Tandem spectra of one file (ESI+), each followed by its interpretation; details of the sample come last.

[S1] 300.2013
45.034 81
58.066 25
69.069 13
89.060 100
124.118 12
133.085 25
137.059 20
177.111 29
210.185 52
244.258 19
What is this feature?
Ion formula C12H30NO7+; adduct and structure open. Estimated probability 0.91.

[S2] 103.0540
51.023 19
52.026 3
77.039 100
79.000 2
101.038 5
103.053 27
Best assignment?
Ion formula probably C8H7+. Estimated probability 0.78.

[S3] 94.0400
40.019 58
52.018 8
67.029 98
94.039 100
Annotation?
C4H4N3+; most likely C4H3N3 as [M+H]+. No structure assigned. Estimated probability 0.99.
Candidates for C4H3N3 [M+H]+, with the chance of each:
  8% 1H-imidazole-5-carbonitrile, N#Cc1cnc[nH]1
  7% 2-(aminomethylidene)propanedinitrile, N#CC(C#N)=CN
  85% other

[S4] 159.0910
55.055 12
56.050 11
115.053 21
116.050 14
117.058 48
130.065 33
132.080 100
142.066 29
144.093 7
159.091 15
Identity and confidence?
C10H11N2+; most likely C10H10N2 as [M+H]+. No structure assigned. Estimated probability 0.78.
Candidates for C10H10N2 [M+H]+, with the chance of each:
  14% 1,2,3,4-tetrahydropyrrolo[2,3-b]indole, c1ccc2c3c([nH]c2c1)NCC3
  86% other

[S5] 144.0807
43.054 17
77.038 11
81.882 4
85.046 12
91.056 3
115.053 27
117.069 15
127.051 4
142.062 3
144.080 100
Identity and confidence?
Ion formula C10H10N+; adduct and structure open. Estimated probability 0.98.

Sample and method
Source: Homo sapiens
Mass spectrometer: 6545 Q-TOF LC/MS
Study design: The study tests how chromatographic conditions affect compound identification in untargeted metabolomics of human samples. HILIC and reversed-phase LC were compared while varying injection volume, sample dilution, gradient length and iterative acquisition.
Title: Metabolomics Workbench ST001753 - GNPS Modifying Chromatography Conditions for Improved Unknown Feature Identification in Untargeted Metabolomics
Tags: GNPS
